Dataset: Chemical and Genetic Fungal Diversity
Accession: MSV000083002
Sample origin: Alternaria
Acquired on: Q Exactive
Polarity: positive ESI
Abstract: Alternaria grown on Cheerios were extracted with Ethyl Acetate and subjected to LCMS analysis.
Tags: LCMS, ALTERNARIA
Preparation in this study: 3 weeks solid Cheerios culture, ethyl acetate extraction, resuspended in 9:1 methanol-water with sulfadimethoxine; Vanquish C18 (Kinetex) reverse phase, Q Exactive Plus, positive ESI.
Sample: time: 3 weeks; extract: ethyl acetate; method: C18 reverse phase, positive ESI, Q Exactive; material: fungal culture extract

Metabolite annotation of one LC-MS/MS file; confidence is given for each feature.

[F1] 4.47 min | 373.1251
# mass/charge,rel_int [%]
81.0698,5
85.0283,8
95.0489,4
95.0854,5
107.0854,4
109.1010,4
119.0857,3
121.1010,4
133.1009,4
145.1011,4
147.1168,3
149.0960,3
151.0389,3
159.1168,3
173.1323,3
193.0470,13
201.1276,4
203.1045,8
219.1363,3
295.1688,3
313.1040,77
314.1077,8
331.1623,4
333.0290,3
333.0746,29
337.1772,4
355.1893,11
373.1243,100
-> C18H22NaO7+; most likely C18H22O7 as [M+Na]+. No structure assigned. Confidence 0.96.
Assigned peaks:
- 81.0698 C6H9+
- 85.0283 C4H5O2+
- 95.0489 C6H7O+
- 95.0854 C7H11+
- 107.0854 C8H11+
- 109.1010 C8H13+
- 119.0857 C9H11+
- 133.1009 C10H13+
- 145.1011 C11H13+
- 147.1168 C11H15+
- 149.0960 C10H13O+
- 151.0389 C8H7O3+
- 173.1323 C13H17+ loss of C5H5NaO7
- 193.0470 C8H10NaO4+ loss of C10H12O3
- 201.1276 C14H17O+ loss of C4H5NaO6
- 203.1045 C11H16NaO2+ loss of C7H6O5
- 313.1040 C16H18NaO5+ loss of C2H4O2
- 373.1243 precursor

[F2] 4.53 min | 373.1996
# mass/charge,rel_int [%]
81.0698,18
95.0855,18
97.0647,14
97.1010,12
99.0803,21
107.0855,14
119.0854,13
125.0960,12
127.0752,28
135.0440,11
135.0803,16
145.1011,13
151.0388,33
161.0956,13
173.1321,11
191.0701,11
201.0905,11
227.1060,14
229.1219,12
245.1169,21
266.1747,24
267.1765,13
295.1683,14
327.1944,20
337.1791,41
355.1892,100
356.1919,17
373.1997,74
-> The ion is C22H29O5+. Confidence 1.00.
Assigned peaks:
- 81.0698 C6H9+
- 95.0855 C7H11+
- 97.0647 C6H9O+
- 97.1010 C7H13+
- 99.0803 C6H11O+
- 107.0855 C8H11+
- 119.0854 C9H11+
- 125.0960 C8H13O+
- 127.0752 C7H11O2+
- 135.0440 C8H7O2+
- 135.0803 C9H11O+
- 145.1011 C11H13+
- 151.0388 C8H7O3+
- 161.0956 C11H13O+
- 173.1321 C13H17+
- 191.0701 C11H11O3+ loss of C11H18O2
- 201.0905 C13H13O2+ loss of C9H16O3
- 227.1060 C15H15O2+ loss of C7H14O3
- 229.1219 C15H17O2+ loss of C7H12O3
- 245.1169 C15H17O3+ loss of C7H12O2
- 295.1683 C20H23O2+ loss of C2H6O3
- 327.1944 C21H27O3+ loss of CH2O2
- 337.1791 C22H25O3+ loss of 2 H2O
- 355.1892 C22H27O4+ loss of H2O
- 373.1997 precursor

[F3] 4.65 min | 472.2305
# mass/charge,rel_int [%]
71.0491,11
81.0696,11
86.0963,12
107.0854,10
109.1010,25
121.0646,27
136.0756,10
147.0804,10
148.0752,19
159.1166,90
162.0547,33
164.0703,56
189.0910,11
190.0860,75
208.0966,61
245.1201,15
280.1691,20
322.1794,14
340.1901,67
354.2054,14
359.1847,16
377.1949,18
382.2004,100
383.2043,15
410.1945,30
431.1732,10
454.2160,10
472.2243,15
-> The ion is C26H34NO7+. Confidence 0.93.
Assigned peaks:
- 71.0491 C4H7O+
- 81.0696 C6H9+
- 86.0963 C5H12N+
- 107.0854 C8H11+
- 109.1010 C8H13+
- 121.0646 C8H9O+
- 136.0756 C8H10NO+
- 147.0804 C10H11O+
- 148.0752 C9H10NO+
- 159.1166 C12H15+
- 162.0547 C9H8NO2+
- 164.0703 C9H10NO2+
- 189.0910 C12H13O2+
- 190.0860 C11H12NO2+
- 208.0966 C11H14NO3+
- 245.1201 C18H15N+•
- 280.1691 C19H22NO+ loss of C7H12O6
- 322.1794 C21H24NO2+ loss of C5H10O5
- 340.1901 C21H26NO3+ loss of C5H8O4
- 354.2054 C22H28NO3+ loss of C4H6O4
- 359.1847 C21H27O5+ loss of C5H7NO2
- 377.1949 C21H29O6+ loss of C5H5NO
- 382.2004 C23H28NO4+ loss of C3H6O3
- 410.1945 C24H28NO5+ loss of C2H6O2

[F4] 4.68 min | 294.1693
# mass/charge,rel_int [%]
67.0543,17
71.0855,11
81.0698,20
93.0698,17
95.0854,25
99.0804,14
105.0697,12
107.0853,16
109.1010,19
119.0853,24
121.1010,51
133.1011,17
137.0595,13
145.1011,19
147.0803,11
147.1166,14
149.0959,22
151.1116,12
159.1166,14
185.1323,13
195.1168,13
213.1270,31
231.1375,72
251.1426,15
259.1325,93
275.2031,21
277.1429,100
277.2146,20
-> C16H24NO4+; most likely C16H20O4 as [M+NH4]+. No structure assigned. Confidence 0.92.
Assigned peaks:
- 67.0543 C5H7+
- 71.0855 C5H11+
- 81.0698 C6H9+
- 93.0698 C7H9+
- 95.0854 C7H11+ loss of C9H13NO4
- 99.0804 C6H11O+ loss of C10H13NO3
- 105.0697 C8H9+ loss of C8H15NO4
- 107.0853 C8H11+ loss of C8H13NO4
- 109.1010 C8H13+ loss of C8H11NO4
- 119.0853 C9H11+ loss of C7H13NO4
- 133.1011 C10H13+ loss of C6H11NO4
- 137.0595 C8H9O2+ loss of C8H15NO2
- 145.1011 C11H13+ loss of C5H11NO4
- 147.0803 C10H11O+ loss of C6H13NO3
- 147.1166 C11H15+ loss of C5H9NO4
- 149.0959 C10H13O+ loss of C6H11NO3
- 151.1116 C10H15O+ loss of C6H9NO3
- 159.1166 C12H15+ loss of C4H9NO4
- 185.1323 C14H17+ loss of C2H7NO4
- 195.1168 C15H15+ loss of CH9NO4
- 213.1270 C15H17O+ loss of CH7NO3
- 231.1375 C15H19O2+ loss of CH5NO2
- 259.1325 C16H19O3+ loss of H2O + NH3
- 277.1429 C16H21O4+ loss of NH3
Possible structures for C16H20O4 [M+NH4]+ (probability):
- CC1=C(C)C(=O)C(CCC2(C)CCC(=O)O2)=C(C)C1=O 13%
- other 87%

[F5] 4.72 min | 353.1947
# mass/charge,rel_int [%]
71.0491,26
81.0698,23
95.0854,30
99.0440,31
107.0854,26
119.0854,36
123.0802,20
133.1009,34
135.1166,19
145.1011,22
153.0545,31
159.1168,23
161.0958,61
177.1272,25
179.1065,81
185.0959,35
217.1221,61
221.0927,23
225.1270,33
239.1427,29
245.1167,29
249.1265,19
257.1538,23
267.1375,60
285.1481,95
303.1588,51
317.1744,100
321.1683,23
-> The ion is C19H29O6+. Confidence 0.99.
Assigned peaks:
- 71.0491 C4H7O+
- 81.0698 C6H9+
- 95.0854 C7H11+
- 99.0440 C5H7O2+
- 107.0854 C8H11+
- 119.0854 C9H11+
- 123.0802 C8H11O+
- 133.1009 C10H13+
- 135.1166 C10H15+
- 145.1011 C11H13+
- 153.0545 C8H9O3+
- 159.1168 C12H15+ loss of C7H14O6
- 161.0958 C11H13O+ loss of C8H16O5
- 177.1272 C12H17O+ loss of C7H12O5
- 179.1065 C11H15O2+ loss of C8H14O4
- 185.0959 C13H13O+ loss of C6H16O5
- 217.1221 C14H17O2+ loss of C5H12O4
- 225.1270 C16H17O+ loss of C3H12O5
- 239.1427 C17H19O+ loss of C2H10O5
- 249.1265 C18H17O+ loss of CH12O5
- 257.1538 C17H21O2+ loss of C2H8O4
- 267.1375 C18H19O2+ loss of CH10O4
- 285.1481 C18H21O3+ loss of CH8O3
- 303.1588 C18H23O4+ loss of CH6O2
- 317.1744 C19H25O4+ loss of 2 H2O
- 321.1683 C18H25O5+ loss of CH4O

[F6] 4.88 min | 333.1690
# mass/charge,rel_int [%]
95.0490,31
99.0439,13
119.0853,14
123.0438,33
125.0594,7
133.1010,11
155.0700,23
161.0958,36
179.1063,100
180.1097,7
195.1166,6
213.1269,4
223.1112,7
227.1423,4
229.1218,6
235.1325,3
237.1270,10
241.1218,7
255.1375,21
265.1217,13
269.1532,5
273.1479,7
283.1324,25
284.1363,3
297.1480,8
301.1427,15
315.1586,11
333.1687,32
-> The ion is C19H25O5+. Confidence 0.99.
Assigned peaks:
- 95.0490 C6H7O+
- 99.0439 C5H7O2+
- 119.0853 C9H11+
- 123.0438 C7H7O2+
- 125.0594 C7H9O2+
- 133.1010 C10H13+
- 155.0700 C8H11O3+ loss of C11H14O2
- 161.0958 C11H13O+ loss of C8H12O4
- 179.1063 C11H15O2+ loss of C8H10O3
- 195.1166 C15H15+ loss of C4H10O5
- 223.1112 C16H15O+ loss of C3H10O4
- 229.1218 C15H17O2+ loss of C4H8O3
- 237.1270 C17H17O+ loss of C2H8O4
- 241.1218 C16H17O2+ loss of C3H8O3
- 255.1375 C17H19O2+ loss of C2H6O3
- 265.1217 C18H17O2+ loss of CH8O3
- 269.1532 C18H21O2+ loss of CH2O2 + H2O
- 273.1479 C17H21O3+ loss of C2H4O2
- 283.1324 C18H19O3+ loss of CH6O2
- 297.1480 C19H21O3+ loss of 2 H2O
- 301.1427 C18H21O4+ loss of CH4O
- 315.1586 C19H23O4+ loss of H2O
- 333.1687 precursor

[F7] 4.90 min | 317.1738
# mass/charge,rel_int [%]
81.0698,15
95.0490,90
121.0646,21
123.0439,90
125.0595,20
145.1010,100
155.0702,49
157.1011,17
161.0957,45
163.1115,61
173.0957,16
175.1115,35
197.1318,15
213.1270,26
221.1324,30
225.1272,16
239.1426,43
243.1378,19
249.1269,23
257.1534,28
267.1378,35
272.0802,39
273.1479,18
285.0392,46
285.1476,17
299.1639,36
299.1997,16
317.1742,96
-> The ion is C19H25O4+. Confidence 0.99.
Assigned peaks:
- 81.0698 C6H9+
- 95.0490 C6H7O+
- 121.0646 C8H9O+ loss of C11H16O3
- 123.0439 C7H7O2+ loss of C12H18O2
- 125.0595 C7H9O2+ loss of C12H16O2
- 145.1010 C11H13+ loss of C8H12O4
- 155.0702 C8H11O3+ loss of C11H14O
- 157.1011 C12H13+ loss of C7H12O4
- 161.0957 C11H13O+ loss of C8H12O3
- 163.1115 C11H15O+ loss of C8H10O3
- 173.0957 C12H13O+ loss of C7H12O3
- 175.1115 C12H15O+ loss of C7H10O3
- 197.1318 C15H17+ loss of C4H8O4
- 213.1270 C15H17O+ loss of C4H8O3
- 221.1324 C17H17+ loss of C2H8O4
- 225.1272 C16H17O+ loss of C3H8O3
- 239.1426 C17H19O+ loss of C2H6O3
- 243.1378 C16H19O2+ loss of C3H6O2
- 249.1269 C18H17O+ loss of CH8O3
- 257.1534 C17H21O2+ loss of C2H4O2
- 267.1378 C18H19O2+ loss of CH6O2
- 273.1479 C17H21O3+ loss of C2H4O
- 285.1476 C18H21O3+ loss of CH4O
- 299.1639 C19H23O3+ loss of H2O
- 317.1742 precursor

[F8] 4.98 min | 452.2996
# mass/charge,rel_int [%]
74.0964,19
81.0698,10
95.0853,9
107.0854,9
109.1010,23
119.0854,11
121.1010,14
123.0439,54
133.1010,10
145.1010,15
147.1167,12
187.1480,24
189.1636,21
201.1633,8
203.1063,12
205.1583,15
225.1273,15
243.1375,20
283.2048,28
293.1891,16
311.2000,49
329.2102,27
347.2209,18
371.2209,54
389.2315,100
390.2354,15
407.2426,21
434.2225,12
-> C25H42NO6+; most likely C25H38O6 as [M+NH4]+. No structure assigned. Confidence 0.97.
Assigned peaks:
- 81.0698 C6H9+
- 95.0853 C7H11+
- 107.0854 C8H11+
- 109.1010 C8H13+
- 119.0854 C9H11+
- 123.0439 C7H7O2+
- 133.1010 C10H13+
- 145.1010 C11H13+
- 147.1167 C11H15+
- 187.1480 C14H19+
- 189.1636 C14H21+
- 201.1633 C15H21+
- 203.1063 C13H15O2+
- 205.1583 C14H21O+
- 225.1273 C16H17O+
- 243.1375 C16H19O2+
- 347.2209 C21H31O4+ loss of C4H11NO2
- 371.2209 C23H31O4+ loss of C2H11NO2
- 389.2315 C23H33O5+ loss of C2H9NO
- 407.2426 C23H35O6+ loss of C2H7N

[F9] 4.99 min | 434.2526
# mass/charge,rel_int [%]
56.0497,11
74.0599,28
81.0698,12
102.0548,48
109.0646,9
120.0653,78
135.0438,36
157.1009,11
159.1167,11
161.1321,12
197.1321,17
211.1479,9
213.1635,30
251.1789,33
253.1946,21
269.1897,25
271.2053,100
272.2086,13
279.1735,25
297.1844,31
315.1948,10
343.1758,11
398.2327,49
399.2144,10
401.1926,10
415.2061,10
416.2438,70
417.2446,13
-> C24H36NO6+; most likely C24H35NO6 as [M+H]+. No structure assigned. Confidence 0.89.
Assigned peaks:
- 56.0497 C3H6N+
- 74.0599 C3H8NO+
- 81.0698 C6H9+
- 102.0548 C4H8NO2+
- 109.0646 C7H9O+
- 120.0653 C4H10NO3+
- 135.0438 C8H7O2+
- 157.1009 C12H13+
- 159.1167 C12H15+
- 161.1321 C12H17+
- 197.1321 C15H17+
- 211.1479 C16H19+
- 213.1635 C16H21+
- 251.1789 C19H23+ loss of C5H13NO6
- 253.1946 C19H25+ loss of C5H11NO6
- 269.1897 C19H25O+ loss of C5H11NO5
- 271.2053 C19H27O+ loss of C5H9NO5
- 297.1844 C20H25O2+ loss of C4H11NO4
- 315.1948 C20H27O3+ loss of C4H9NO3
- 398.2327 C24H32NO4+ loss of 2 H2O
- 416.2438 C24H34NO5+ loss of H2O

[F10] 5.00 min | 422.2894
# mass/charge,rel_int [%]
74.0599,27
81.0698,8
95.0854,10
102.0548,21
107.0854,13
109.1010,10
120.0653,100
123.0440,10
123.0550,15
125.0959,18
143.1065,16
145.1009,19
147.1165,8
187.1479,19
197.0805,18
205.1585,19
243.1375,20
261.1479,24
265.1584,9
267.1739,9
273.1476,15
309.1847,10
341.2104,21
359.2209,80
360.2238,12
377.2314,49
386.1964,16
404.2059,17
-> The ion is C24H40NO5+. Confidence 0.96.
Assigned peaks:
- 81.0698 C6H9+
- 95.0854 C7H11+
- 107.0854 C8H11+
- 109.1010 C8H13+
- 123.0440 C7H7O2+
- 125.0959 C8H13O+
- 143.1065 C8H15O2+
- 145.1009 C11H13+
- 147.1165 C11H15+
- 187.1479 C14H19+
- 197.0805 C10H13O4+
- 205.1585 C14H21O+
- 261.1479 C16H21O3+ loss of C8H19NO2
- 309.1847 C21H25O2+ loss of C3H15NO3
- 341.2104 C22H29O3+ loss of C2H11NO2
- 359.2209 C22H31O4+ loss of C2H9NO
- 377.2314 C22H33O5+ loss of C2H7N

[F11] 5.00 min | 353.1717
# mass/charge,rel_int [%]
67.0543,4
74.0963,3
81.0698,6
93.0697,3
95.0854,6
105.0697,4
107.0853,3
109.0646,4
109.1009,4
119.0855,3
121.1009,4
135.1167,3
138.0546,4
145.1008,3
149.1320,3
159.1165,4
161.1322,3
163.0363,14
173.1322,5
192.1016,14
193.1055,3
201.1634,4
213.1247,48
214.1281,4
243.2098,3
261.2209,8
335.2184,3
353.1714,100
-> C20H26NaO4+; most likely C20H26O4 as [M+Na]+. No structure assigned. Confidence 0.94.
Assigned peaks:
- 67.0543 C5H7+
- 81.0698 C6H9+
- 93.0697 C7H9+
- 95.0854 C7H11+
- 105.0697 C8H9+
- 107.0853 C8H11+
- 109.0646 C7H9O+
- 109.1009 C8H13+
- 119.0855 C9H11+
- 135.1167 C10H15+
- 145.1008 C11H13+
- 149.1320 C11H17+
- 159.1165 C12H15+ loss of C8H11NaO4
- 161.1322 C12H17+ loss of C8H9NaO4
- 163.0363 C7H8NaO3+ loss of C13H18O
- 173.1322 C13H17+ loss of C7H9NaO4
- 201.1634 C15H21+ loss of C5H5NaO4
- 213.1247 C13H18NaO+ loss of C7H8O3
- 353.1714 precursor

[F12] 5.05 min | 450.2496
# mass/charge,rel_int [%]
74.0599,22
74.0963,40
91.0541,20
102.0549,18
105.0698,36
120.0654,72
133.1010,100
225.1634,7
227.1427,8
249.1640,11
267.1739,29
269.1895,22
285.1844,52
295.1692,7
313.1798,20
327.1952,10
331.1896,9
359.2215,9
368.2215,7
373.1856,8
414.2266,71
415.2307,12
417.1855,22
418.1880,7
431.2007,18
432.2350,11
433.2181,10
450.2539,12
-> C24H36NO7+; most likely C24H35NO7 as [M+H]+. No structure assigned. Confidence 0.92.
Assigned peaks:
- 74.0599 C3H8NO+
- 74.0963 C4H12N+
- 91.0541 C7H7+
- 102.0549 C4H8NO2+
- 105.0698 C8H9+
- 120.0654 C4H10NO3+
- 133.1010 C10H13+
- 225.1634 C17H21+
- 227.1427 C16H19O+
- 267.1739 C19H23O+ loss of C5H13NO6
- 269.1895 C19H25O+ loss of C5H11NO6
- 285.1844 C19H25O2+ loss of C5H11NO5
- 313.1798 C20H25O3+ loss of C4H11NO4
- 327.1952 C21H27O3+ loss of C3H9NO4
- 331.1896 C20H27O4+ loss of C4H9NO3
- 359.2215 C22H31O4+ loss of C2H5NO3
- 368.2215 C23H30NO3+ loss of CH6O4
- 414.2266 C24H32NO5+ loss of 2 H2O

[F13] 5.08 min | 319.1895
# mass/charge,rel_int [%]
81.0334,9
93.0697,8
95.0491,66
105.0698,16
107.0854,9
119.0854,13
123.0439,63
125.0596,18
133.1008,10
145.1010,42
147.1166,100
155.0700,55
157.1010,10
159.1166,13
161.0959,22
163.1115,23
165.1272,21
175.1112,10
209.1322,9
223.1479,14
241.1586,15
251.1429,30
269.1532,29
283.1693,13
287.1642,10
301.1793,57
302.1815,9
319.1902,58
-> The ion is C19H27O4+. Confidence 0.99.
Assigned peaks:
- 81.0334 C5H5O+
- 93.0697 C7H9+
- 95.0491 C6H7O+
- 105.0698 C8H9+
- 107.0854 C8H11+
- 119.0854 C9H11+
- 123.0439 C7H7O2+ loss of C12H20O2
- 125.0596 C7H9O2+ loss of C12H18O2
- 133.1008 C10H13+ loss of C9H14O4
- 145.1010 C11H13+ loss of C8H14O4
- 147.1166 C11H15+ loss of C8H12O4
- 155.0700 C8H11O3+ loss of C11H16O
- 157.1010 C12H13+ loss of C7H14O4
- 159.1166 C12H15+ loss of C7H12O4
- 161.0959 C11H13O+ loss of C8H14O3
- 163.1115 C11H15O+ loss of C8H12O3
- 165.1272 C11H17O+ loss of C8H10O3
- 175.1112 C12H15O+ loss of C7H12O3
- 209.1322 C16H17+ loss of C3H10O4
- 223.1479 C17H19+ loss of C2H8O4
- 241.1586 C17H21O+ loss of C2H6O3
- 251.1429 C18H19O+ loss of CH8O3
- 269.1532 C18H21O2+ loss of CH6O2
- 283.1693 C19H23O2+ loss of 2 H2O
- 287.1642 C18H23O3+ loss of CH4O
- 301.1793 C19H25O3+ loss of H2O
- 319.1902 precursor

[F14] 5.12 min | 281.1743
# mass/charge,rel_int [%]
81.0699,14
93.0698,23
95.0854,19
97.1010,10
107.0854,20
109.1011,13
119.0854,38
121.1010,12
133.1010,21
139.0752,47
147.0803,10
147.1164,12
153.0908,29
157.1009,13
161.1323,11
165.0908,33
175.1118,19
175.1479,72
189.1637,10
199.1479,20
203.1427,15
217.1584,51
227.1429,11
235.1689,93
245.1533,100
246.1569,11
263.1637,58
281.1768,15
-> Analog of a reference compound (C=CC1(C)CC(O)C2(CCC3C(C)(C(=O)O)CCCC3(C)C2=O)C1); mass difference -54.0470, -C4H6. That gives C16H24O4 ([M+H]+). The formula is firmer than the structure.
Assigned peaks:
- 81.0699 C6H9+
- 93.0698 C7H9+ loss of C9H16O4
- 95.0854 C7H11+ loss of C9H14O4
- 107.0854 C8H11+ loss of C8H14O4
- 109.1011 C8H13+ loss of C8H12O4
- 119.0854 C9H11+ loss of C7H14O4
- 133.1010 C10H13+ loss of C6H12O4
- 139.0752 C8H11O2+ loss of C8H14O2
- 147.1164 C11H15+ loss of C5H10O4
- 153.0908 C9H13O2+ loss of C7H12O2
- 161.1323 C12H17+ loss of C4H8O4
- 165.0908 C10H13O2+ loss of C6H12O2
- 175.1479 C13H19+ loss of C3H6O4
- 189.1637 C14H21+ loss of C2H4O4
- 199.1479 C15H19+ loss of CH6O4
- 217.1584 C15H21O+ loss of CH2O2 + H2O
- 227.1429 C16H19O+ loss of 3 H2O
- 235.1689 C15H23O2+ loss of CH2O2
- 245.1533 C16H21O2+ loss of 2 H2O
- 263.1637 C16H23O3+ loss of H2O
- 281.1768 precursor

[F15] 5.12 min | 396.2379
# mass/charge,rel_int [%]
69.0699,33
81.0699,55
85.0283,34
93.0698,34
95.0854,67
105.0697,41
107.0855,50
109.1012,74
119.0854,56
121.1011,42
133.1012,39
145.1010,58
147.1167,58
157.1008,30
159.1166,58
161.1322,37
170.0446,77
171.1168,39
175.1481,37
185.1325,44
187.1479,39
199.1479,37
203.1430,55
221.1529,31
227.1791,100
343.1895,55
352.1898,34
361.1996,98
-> The ion is C21H34NO6+. Confidence 1.00.
Assigned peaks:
- 69.0699 C5H9+
- 81.0699 C6H9+
- 85.0283 C4H5O2+
- 93.0698 C7H9+
- 95.0854 C7H11+
- 105.0697 C8H9+
- 107.0855 C8H11+
- 109.1012 C8H13+
- 119.0854 C9H11+
- 133.1012 C10H13+
- 145.1010 C11H13+
- 147.1167 C11H15+
- 157.1008 C12H13+
- 159.1166 C12H15+
- 161.1322 C12H17+
- 170.0446 C7H8NO4+
- 171.1168 C13H15+
- 175.1481 C13H19+
- 185.1325 C14H17+
- 187.1479 C14H19+
- 199.1479 C15H19+ loss of C6H15NO6
- 203.1430 C14H19O+ loss of C7H15NO5
- 221.1529 C14H21O2+ loss of C7H13NO4
- 227.1791 C17H23+ loss of C4H11NO6
- 343.1895 C21H27O4+ loss of 2 H2O + NH3
- 361.1996 C21H29O5+ loss of H2O + NH3

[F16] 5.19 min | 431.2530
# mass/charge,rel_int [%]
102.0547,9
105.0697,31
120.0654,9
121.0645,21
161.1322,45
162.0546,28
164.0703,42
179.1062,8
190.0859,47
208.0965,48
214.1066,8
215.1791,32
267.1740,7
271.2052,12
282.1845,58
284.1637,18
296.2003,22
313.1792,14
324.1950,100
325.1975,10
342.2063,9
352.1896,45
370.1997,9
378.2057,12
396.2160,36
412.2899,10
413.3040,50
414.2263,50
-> Best ion formula, uncertain: C24H35N2O5+. Confidence 0.81.
Assigned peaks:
- 102.0547 C4H8NO2+
- 105.0697 C8H9+
- 120.0654 C4H10NO3+
- 121.0645 C8H9O+
- 161.1322 C12H17+
- 162.0546 C9H8NO2+
- 164.0703 C9H10NO2+
- 179.1062 C11H15O2+
- 190.0859 C11H12NO2+
- 208.0965 C11H14NO3+
- 214.1066 C10H16NO4+
- 215.1791 C16H23+
- 267.1740 C19H23O+ loss of C5H12N2O4
- 271.2052 C19H27O+ loss of C5H8N2O4
- 282.1845 C19H24NO+ loss of C5H11NO4
- 284.1637 C18H22NO2+ loss of C6H13NO3
- 296.2003 C20H26NO+ loss of C4H9NO4
- 313.1792 C20H25O3+ loss of C4H10N2O2
- 324.1950 C21H26NO2+ loss of C3H9NO3
- 342.2063 C21H28NO3+ loss of C3H7NO2
- 352.1896 C22H26NO3+ loss of C2H9NO2
- 370.1997 C22H28NO4+ loss of C2H7NO
- 378.2057 C24H28NO3+ loss of 2 H2O + NH3
- 396.2160 C24H30NO4+ loss of H2O + NH3
- 414.2263 C24H32NO5+ loss of NH3

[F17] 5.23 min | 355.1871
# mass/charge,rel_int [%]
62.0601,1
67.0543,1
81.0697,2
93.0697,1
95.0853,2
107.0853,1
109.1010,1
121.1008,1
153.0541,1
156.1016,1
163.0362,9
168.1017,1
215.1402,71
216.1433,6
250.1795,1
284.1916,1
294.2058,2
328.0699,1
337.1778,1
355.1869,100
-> C20H28NaO4+; most likely C20H28O4 as [M+Na]+. No structure assigned. Confidence 0.99.
Assigned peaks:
- 163.0362 C7H8NaO3+ loss of C13H20O
- 215.1402 C13H20NaO+ loss of C7H8O3
- 355.1869 precursor

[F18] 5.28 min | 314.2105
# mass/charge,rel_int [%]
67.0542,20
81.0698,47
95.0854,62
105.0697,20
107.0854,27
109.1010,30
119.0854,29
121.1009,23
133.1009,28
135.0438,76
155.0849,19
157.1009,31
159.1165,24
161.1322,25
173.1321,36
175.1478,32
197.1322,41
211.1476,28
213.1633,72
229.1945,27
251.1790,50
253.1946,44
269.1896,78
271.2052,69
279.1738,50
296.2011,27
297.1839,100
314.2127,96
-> The ion is C20H28NO2+. Confidence 0.97.
Assigned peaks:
- 67.0542 C5H7+
- 81.0698 C6H9+
- 95.0854 C7H11+
- 105.0697 C8H9+
- 107.0854 C8H11+
- 109.1010 C8H13+
- 119.0854 C9H11+ loss of C11H17NO2
- 133.1009 C10H13+ loss of C10H15NO2
- 135.0438 C8H7O2+ loss of C12H21N
- 155.0849 C12H11+ loss of C8H17NO2
- 157.1009 C12H13+ loss of C8H15NO2
- 159.1165 C12H15+ loss of C8H13NO2
- 161.1322 C12H17+ loss of C8H11NO2
- 173.1321 C13H17+ loss of C7H11NO2
- 175.1478 C13H19+ loss of C7H9NO2
- 197.1322 C15H17+ loss of C5H11NO2
- 211.1476 C16H19+ loss of C4H9NO2
- 213.1633 C16H21+ loss of C4H7NO2
- 229.1945 C17H25+ loss of C3H3NO2
- 251.1790 C19H23+ loss of CH5NO2
- 253.1946 C19H25+ loss of CH3NO2
- 269.1896 C19H25O+ loss of CH3NO
- 271.2052 C19H27O+ loss of HNCO
- 279.1738 C20H23O+ loss of H2O + NH3
- 296.2011 C20H26NO+ loss of H2O
- 297.1839 C20H25O2+ loss of NH3
- 314.2127 precursor

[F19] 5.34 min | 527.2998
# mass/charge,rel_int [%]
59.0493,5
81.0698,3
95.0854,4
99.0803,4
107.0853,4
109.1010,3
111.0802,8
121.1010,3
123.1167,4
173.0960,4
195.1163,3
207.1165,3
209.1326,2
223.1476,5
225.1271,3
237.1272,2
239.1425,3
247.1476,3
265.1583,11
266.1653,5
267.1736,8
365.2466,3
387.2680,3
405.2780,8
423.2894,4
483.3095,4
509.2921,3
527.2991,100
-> Level 4: C31H43O7+.
Assigned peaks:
- 59.0493 C3H7O+
- 81.0698 C6H9+
- 95.0854 C7H11+
- 99.0803 C6H11O+
- 107.0853 C8H11+
- 109.1010 C8H13+
- 111.0802 C7H11O+
- 123.1167 C9H15+
- 173.0960 C12H13O+
- 195.1163 C15H15+
- 207.1165 C16H15+
- 209.1326 C16H17+
- 223.1476 C17H19+
- 225.1271 C16H17O+
- 237.1272 C17H17O+
- 239.1425 C17H19O+
- 247.1476 C19H19+
- 265.1583 C19H21O+
- 266.1653 C19H22O+•
- 267.1736 C19H23O+
- 365.2466 C25H33O2+ loss of C6H10O5
- 387.2680 C28H35O+ loss of C3H8O6
- 405.2780 C28H37O2+ loss of C3H6O5
- 423.2894 C28H39O3+ loss of C3H4O4
- 483.3095 C30H43O5+ loss of CO2
- 527.2991 precursor

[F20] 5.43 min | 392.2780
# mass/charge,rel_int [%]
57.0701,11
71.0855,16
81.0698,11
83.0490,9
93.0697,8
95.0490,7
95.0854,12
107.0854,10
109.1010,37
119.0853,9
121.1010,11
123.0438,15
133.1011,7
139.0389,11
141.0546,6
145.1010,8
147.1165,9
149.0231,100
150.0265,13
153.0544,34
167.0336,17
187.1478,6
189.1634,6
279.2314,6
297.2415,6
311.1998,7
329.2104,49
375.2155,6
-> C23H38NO4+; most likely C23H34O4 as [M+NH4]+. No structure assigned. Confidence 0.96.
Assigned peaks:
- 57.0701 C4H9+
- 71.0855 C5H11+
- 81.0698 C6H9+
- 83.0490 C5H7O+
- 93.0697 C7H9+
- 95.0490 C6H7O+
- 95.0854 C7H11+
- 107.0854 C8H11+
- 109.1010 C8H13+
- 119.0853 C9H11+
- 123.0438 C7H7O2+
- 133.1011 C10H13+
- 139.0389 C7H7O3+
- 141.0546 C7H9O3+
- 145.1010 C11H13+
- 147.1165 C11H15+
- 149.0231 C8H5O3+
- 153.0544 C8H9O3+
- 167.0336 C8H7O4+
- 187.1478 C14H19+
- 189.1634 C14H21+
- 279.2314 C18H31O2+ loss of C5H7NO2
- 297.2415 C18H33O3+ loss of C5H5NO
- 311.1998 C21H27O2+ loss of C2H11NO2
- 329.2104 C21H29O3+ loss of C2H9NO
